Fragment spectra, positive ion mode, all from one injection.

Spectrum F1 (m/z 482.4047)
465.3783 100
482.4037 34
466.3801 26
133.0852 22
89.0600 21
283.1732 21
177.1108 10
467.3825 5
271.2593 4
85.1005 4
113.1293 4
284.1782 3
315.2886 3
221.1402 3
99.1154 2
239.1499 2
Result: Ion C25H56NO7+, likely [M+NH4]+ of C25H52O7; structure open. Class: Organooxygen compounds. Observed at 6.7 min.
Chance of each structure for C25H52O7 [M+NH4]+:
CCCCCCCCCCCCCOCCOCCOCCOCCOCCOCCO 0.33
CC(C)CCCCCCCCCCOCCOCCOCCOCCOCCOCCO 0.15
something else 0.52
Peaks:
482.4037 = precursor
465.3783 = C25H53O7+ loss of NH3
283.1732 = C12H27O7+
85.1005 = C6H13+

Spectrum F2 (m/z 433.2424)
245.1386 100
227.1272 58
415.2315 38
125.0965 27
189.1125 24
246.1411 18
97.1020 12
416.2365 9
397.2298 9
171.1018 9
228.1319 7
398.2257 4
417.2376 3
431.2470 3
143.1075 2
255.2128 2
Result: Best ion formula, uncertain: C21H37O9+. Observed at 4.1 min.
Peaks:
415.2315 = C21H35O8+ loss of H2O
245.1386 = C12H21O5+
227.1272 = C12H19O4+
189.1125 = C9H17O4+
171.1018 = C9H15O3+
125.0965 = C8H13O+
97.1020 = C7H13+

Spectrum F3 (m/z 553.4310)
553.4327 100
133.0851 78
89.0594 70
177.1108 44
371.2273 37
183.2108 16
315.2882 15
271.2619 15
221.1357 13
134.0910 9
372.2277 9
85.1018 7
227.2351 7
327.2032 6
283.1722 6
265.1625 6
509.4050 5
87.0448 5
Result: Ion C29H61O9+, likely [M+H]+ of C29H60O9; structure open. Class: Organooxygen compounds. Observed at 6.7 min.
Chance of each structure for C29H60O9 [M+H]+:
CCCCCCCCCCCCCOCCOCCOCCOCCOCCOCCOCCOCCO 0.36
CC(C)CCCCCCCCCCOCCOCCOCCOCCOCCOCCOCCOCCO 0.05
something else 0.59
Peaks:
553.4327 = precursor
509.4050 = C27H57O8+ loss of C2H4O
371.2273 = C16H35O9+
315.2882 = C19H39O3+
271.2619 = C17H35O2+
183.2108 = C13H27+
133.0851 = C6H13O3+
89.0594 = C4H9O2+
87.0448 = C4H7O2+
85.1018 = C6H13+

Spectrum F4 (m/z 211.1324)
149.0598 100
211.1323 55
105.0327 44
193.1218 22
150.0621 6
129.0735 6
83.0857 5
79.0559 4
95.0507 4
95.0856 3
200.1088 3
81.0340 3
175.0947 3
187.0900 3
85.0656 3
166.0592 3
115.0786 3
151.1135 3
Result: Ion C12H19O3+, likely [M+H]+ of C12H18O3; structure open. Observed at 4.3 min.
Peaks:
211.1323 = precursor
193.1218 = C12H17O2+ loss of H2O
149.0598 = C9H9O2+ loss of C3H10O
105.0327 = C7H5O+
83.0857 = C6H11+

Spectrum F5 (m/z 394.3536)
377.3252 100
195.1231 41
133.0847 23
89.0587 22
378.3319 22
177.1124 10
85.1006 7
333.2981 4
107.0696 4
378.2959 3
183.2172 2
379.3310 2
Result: Ion C21H48NO5+, likely [M+NH4]+ of C21H44O5; structure open. Class: Organooxygen compounds. Observed at 6.8 min.
Chance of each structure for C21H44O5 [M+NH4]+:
2-[2-[2-(2-tridecoxyethoxy)ethoxy]ethoxy]ethanol, CCCCCCCCCCCCCOCCOCCOCCOCCO 0.25
2-[2-[2-[2-(11-methyldodecoxy)ethoxy]ethoxy]ethoxy]ethanol, CC(C)CCCCCCCCCCOCCOCCOCCOCCO 0.03
something else 0.72
Peaks:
377.3252 = C21H45O5+ loss of NH3
333.2981 = C19H41O4+ loss of C2H7NO
195.1231 = C8H19O5+
85.1006 = C6H13+

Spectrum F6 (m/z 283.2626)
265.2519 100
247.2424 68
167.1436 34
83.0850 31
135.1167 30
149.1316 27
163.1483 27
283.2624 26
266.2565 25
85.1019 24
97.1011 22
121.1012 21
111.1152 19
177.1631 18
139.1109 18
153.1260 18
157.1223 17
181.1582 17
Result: The ion is C18H35O2+. Observed at 6.4 min.
Peaks:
283.2624 = precursor
265.2519 = C18H33O+ loss of H2O
247.2424 = C18H31+ loss of 2 H2O
181.1582 = C12H21O+
167.1436 = C11H19O+
157.1223 = C9H17O2+
149.1316 = C11H17+
139.1109 = C9H15O+
135.1167 = C10H15+
121.1012 = C9H13+
97.1011 = C7H13+
85.1019 = C6H13+
83.0850 = C6H11+

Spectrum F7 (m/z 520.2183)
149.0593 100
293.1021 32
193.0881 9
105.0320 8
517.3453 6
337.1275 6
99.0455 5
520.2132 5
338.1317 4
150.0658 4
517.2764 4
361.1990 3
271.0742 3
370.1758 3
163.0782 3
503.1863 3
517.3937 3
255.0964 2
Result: Ion C26H34NO10+, likely [M+NH4]+ of C26H30O10; structure open. Class: Benzene and substituted derivatives. Observed at 5.4 min.
Chance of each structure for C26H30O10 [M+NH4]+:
O=C(CCC(=O)OCCOCCOC(=O)c1ccccc1)OCCOCCOC(=O)c1ccccc1 (in silico) 0.23
something else 0.77
Peaks:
520.2132 = precursor
337.1275 = C17H21O7+
293.1021 = C15H17O6+
149.0593 = C9H9O2+

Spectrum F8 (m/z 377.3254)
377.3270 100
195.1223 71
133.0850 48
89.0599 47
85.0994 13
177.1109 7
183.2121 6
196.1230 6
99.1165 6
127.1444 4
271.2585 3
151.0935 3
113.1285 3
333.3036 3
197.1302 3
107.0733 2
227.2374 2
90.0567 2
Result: Ion C21H45O5+, likely [M+H]+ of C21H44O5; structure open. Class: Organooxygen compounds. Observed at 6.7 min.
Chance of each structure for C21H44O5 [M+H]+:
2-[2-[2-(2-tridecoxyethoxy)ethoxy]ethoxy]ethanol, CCCCCCCCCCCCCOCCOCCOCCOCCO 0.43
2-[2-[2-[2-(11-methyldodecoxy)ethoxy]ethoxy]ethoxy]ethanol, CC(C)CCCCCCCCCCOCCOCCOCCOCCO 0.05
something else 0.52
Peaks:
377.3270 = precursor
195.1223 = C8H19O5+
99.1165 = C7H15+

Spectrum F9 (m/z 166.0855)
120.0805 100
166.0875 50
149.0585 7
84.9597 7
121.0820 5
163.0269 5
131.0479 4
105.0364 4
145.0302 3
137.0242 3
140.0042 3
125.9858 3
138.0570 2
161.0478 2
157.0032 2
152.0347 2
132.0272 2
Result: The ion is C9H12NO2+. Observed at 0.5 min.
Chance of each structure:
Cinnamic acid, O=C(O)C=Cc1ccccc1 as [M+NH4]+ 0.25
Phenylalanine, NC(Cc1ccccc1)C(=O)O as [M+H]+ 0.12
something else 0.63
Peaks:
166.0875 = precursor
120.0805 = C8H10N+ loss of CH2O2

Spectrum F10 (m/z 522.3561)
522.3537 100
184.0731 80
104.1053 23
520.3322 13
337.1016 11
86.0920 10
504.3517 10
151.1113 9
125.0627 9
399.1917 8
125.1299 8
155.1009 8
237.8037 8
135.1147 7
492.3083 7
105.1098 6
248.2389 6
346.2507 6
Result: The ion is C26H53NO7P+. Observed at 5.9 min.
Peaks:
522.3537 = precursor
492.3083 = C24H47NO7P+ loss of C2H6
346.2507 = C18H37NO3P+
184.0731 = C5H15NO4P+
151.1113 = C10H15O+

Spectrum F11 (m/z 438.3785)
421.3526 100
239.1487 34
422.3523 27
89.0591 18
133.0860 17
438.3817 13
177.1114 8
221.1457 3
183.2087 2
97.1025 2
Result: Ion C23H52NO6+, likely [M+NH4]+ of C23H48O6; structure open. Class: Organooxygen compounds. Observed at 6.8 min.
Chance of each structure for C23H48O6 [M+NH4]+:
2-[2-[2-[2-(2-tridecoxyethoxy)ethoxy]ethoxy]ethoxy]ethanol, CCCCCCCCCCCCCOCCOCCOCCOCCOCCO 0.37
CCCCCCCCCCC(C)COCCOCCOCCOCCOCCO (in silico) 0.03
something else 0.60
Peaks:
438.3817 = precursor
421.3526 = C23H49O6+ loss of NH3
239.1487 = C10H23O6+

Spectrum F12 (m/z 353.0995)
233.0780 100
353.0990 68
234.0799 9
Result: Ion C18H18NaO6+, likely [M+Na]+ of C18H18O6; structure open. Observed at 5.4 min.
Chance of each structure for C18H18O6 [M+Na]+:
4-(2-hydroxybenzoyl)oxybutyl 2-hydroxybenzoate, O=C(OCCCCOC(=O)c1ccccc1O)c1ccccc1O (in silico) 0.15
3-(2-hydroxybenzoyl)oxybutyl 2-hydroxybenzoate, CC(CCOC(=O)c1ccccc1O)OC(=O)c1ccccc1O 0.05
something else 0.80
Peaks:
353.0990 = precursor
233.0780 = C11H14NaO4+

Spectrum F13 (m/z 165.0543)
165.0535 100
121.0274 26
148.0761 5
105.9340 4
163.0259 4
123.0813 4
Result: The ion is C9H9O3+. Observed at 4.5 min.
Peaks:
165.0535 = precursor
121.0274 = C7H5O2+ loss of C2H4O

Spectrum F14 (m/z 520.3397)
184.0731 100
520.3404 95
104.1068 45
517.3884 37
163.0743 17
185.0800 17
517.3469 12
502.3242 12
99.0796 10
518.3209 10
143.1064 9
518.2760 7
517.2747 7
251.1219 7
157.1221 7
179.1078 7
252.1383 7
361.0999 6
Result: Lipid: LPC 18:2 (C26H50NO7P, [M+H]+). Observed at 5.6 min.
Peaks:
520.3404 = precursor
252.1383 = C17H18NO+
185.0800 = C9H13O4+
184.0731 = C5H15NO4P+
163.0743 = C10H11O2+
157.1221 = C9H17O2+
143.1064 = C8H15O2+
104.1068 = C5H14NO+
99.0796 = C6H11O+

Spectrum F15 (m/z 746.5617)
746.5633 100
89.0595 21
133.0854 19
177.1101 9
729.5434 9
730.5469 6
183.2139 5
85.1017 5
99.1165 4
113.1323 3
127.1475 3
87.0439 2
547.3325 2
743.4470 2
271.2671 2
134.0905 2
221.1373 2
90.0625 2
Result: Ion C37H80NO13+, likely [M+NH4]+ of C37H76O13; structure open. Observed at 6.6 min.
Chance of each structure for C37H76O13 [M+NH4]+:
CCCCCCCCCCCCCOCCOCCOCCOCCOCCOCCOCCOCCOCCOCCOCCOCCO 0.34
CC(C)CCCCCCCCCCOCCOCCOCCOCCOCCOCCOCCOCCOCCOCCOCCOCCO 0.06
something else 0.60
Peaks:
746.5633 = precursor
547.3325 = C24H51O13+
221.1373 = C10H21O5+
133.0854 = C6H13O3+
127.1475 = C9H19+
113.1323 = C8H17+
99.1165 = C7H15+
89.0595 = C4H9O2+
87.0439 = C4H7O2+
85.1017 = C6H13+

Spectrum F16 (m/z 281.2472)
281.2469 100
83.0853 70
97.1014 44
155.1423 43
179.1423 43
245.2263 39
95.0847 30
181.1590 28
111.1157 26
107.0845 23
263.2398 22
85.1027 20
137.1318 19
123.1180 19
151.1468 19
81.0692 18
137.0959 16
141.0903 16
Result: The ion is C18H33O2+. Observed at 5.3 min.
Peaks:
281.2469 = precursor
245.2263 = C18H29+ loss of 2 H2O
181.1590 = C12H21O+
179.1423 = C12H19O+
155.1423 = C10H19O+
141.0903 = C8H13O2+
137.1318 = C10H17+
137.0959 = C9H13O+
111.1157 = C8H15+
107.0845 = C8H11+
97.1014 = C7H13+
95.0847 = C7H11+
83.0853 = C6H11+
81.0692 = C6H9+

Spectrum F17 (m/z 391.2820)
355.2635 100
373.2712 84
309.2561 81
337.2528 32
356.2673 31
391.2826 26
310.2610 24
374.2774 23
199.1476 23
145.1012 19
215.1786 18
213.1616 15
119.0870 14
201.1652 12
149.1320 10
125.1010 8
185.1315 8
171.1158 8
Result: Level 3: C24H38O4 | [M+H]+ | 12-Ketolithocholic acid or isomer | C(C)(CCC(=O)O)C1CCC2C3CCC4CC(O)CCC4(C)C3CC(=O)C12C. Observed at 4.9 min.
Peaks:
391.2826 = precursor
373.2712 = C24H37O3+ loss of H2O
355.2635 = C24H35O2+ loss of 2 H2O
337.2528 = C24H33O+ loss of 3 H2O
309.2561 = C23H33+ loss of CH6O4
215.1786 = C16H23+
199.1476 = C15H19+
149.1320 = C11H17+
145.1012 = C11H13+

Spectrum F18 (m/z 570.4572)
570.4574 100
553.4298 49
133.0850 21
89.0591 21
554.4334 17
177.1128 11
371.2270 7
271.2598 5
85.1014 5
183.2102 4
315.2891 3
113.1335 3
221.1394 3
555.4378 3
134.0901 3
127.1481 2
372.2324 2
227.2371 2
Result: Ion C29H64NO9+, likely [M+NH4]+ of C29H60O9; structure open. Class: Organooxygen compounds. Observed at 6.7 min.
Chance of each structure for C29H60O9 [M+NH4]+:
CCCCCCCCCCCCCOCCOCCOCCOCCOCCOCCOCCOCCO 0.33
CC(C)CCCCCCCCCCOCCOCCOCCOCCOCCOCCOCCOCCO 0.07
something else 0.60
Peaks:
570.4574 = precursor
553.4298 = C29H61O9+ loss of NH3
371.2270 = C16H35O9+
183.2102 = C13H27+
177.1128 = C8H17O4+
133.0850 = C6H13O3+
127.1481 = C9H19+
89.0591 = C4H9O2+
85.1014 = C6H13+

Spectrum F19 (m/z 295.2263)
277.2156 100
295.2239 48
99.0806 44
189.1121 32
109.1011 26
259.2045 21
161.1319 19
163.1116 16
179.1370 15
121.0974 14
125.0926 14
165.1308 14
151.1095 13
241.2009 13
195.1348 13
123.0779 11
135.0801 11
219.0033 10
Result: The ion is C18H31O3+. Observed at 4.0 min.
Peaks:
295.2239 = precursor
277.2156 = C18H29O2+ loss of H2O
259.2045 = C18H27O+ loss of 2 H2O
163.1116 = C11H15O+
161.1319 = C12H17+
135.0801 = C9H11O+
109.1011 = C8H13+
99.0806 = C6H11O+

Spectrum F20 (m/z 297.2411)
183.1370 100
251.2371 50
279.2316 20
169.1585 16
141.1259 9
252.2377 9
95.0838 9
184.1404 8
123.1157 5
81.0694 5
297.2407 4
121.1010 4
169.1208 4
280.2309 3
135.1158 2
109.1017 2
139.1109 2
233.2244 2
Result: The ion is C18H33O3+. Observed at 6.3 min.
Peaks:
297.2407 = precursor
279.2316 = C18H31O2+ loss of H2O
251.2371 = C17H31O+ loss of CH2O2
183.1370 = C11H19O2+
169.1585 = C11H21O+
123.1157 = C9H15+
81.0694 = C6H9+

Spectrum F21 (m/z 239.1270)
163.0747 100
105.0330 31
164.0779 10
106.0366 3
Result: Ion C13H19O4+, likely [M+H]+ of C13H18O4; structure open. Class: Benzene and substituted derivatives. Observed at 3.9 min.
Chance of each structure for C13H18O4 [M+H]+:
1-(2-hydroxypropoxy)propan-2-yl benzoate, CC(O)COCC(C)OC(=O)c1ccccc1 0.30
3-(3-hydroxypropoxy)propyl benzoate, O=C(OCCCOCCCO)c1ccccc1 0.12
2-(2-hydroxypropoxy)propyl benzoate, CC(O)COC(C)COC(=O)c1ccccc1 0.06
1-(1-hydroxypropan-2-yloxy)propan-2-yl benzoate, CC(CO)OCC(C)OC(=O)c1ccccc1 0.06
2-(1-hydroxypropan-2-yloxy)propyl benzoate, CC(CO)OC(C)COC(=O)c1ccccc1 0.03
something else 0.43
Peaks:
163.0747 = C10H11O2+ loss of C3H8O2
105.0330 = C7H5O+

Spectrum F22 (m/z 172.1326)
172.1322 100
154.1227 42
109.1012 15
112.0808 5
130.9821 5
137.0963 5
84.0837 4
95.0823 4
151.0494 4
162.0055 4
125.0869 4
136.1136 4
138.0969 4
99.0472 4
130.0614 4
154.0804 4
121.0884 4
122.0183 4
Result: The ion is C9H18NO2+. Possibly formed in the source. Observed at 2.4 min.
Peaks:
172.1322 = precursor
154.1227 = C9H16NO+ loss of H2O
137.0963 = C9H13O+ loss of H2O + NH3
109.1012 = C8H13+ loss of CH5NO2

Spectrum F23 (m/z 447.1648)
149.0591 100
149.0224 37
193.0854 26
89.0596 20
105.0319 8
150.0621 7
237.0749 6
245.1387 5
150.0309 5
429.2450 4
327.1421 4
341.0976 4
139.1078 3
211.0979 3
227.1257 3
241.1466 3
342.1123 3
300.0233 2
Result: Ion C23H27O9+, likely [M+H]+ of C23H26O9; structure open. Class: Benzene and substituted derivatives. Observed at 4.4 min.
Chance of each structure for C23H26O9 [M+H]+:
O=C(OCCOCCOC(=O)c1ccccc1C(=O)OCCOCCO)c1ccccc1 (in silico) 0.22
something else 0.78
Peaks:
327.1421 = C16H23O7+
245.1387 = C12H21O5+
237.0749 = C12H13O5+
193.0854 = C11H13O3+
149.0591 = C9H9O2+
149.0224 = C8H5O3+
89.0596 = C4H9O2+

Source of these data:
Sample origin: Homo sapiens
Instrument: maXis
Preparation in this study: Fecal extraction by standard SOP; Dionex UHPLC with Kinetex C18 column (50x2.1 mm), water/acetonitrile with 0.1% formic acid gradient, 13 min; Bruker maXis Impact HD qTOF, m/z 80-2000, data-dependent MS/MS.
Sample: material: feces
Project: Danone fermentation study
Keywords: fecal, fermentation, fermented foods
Repository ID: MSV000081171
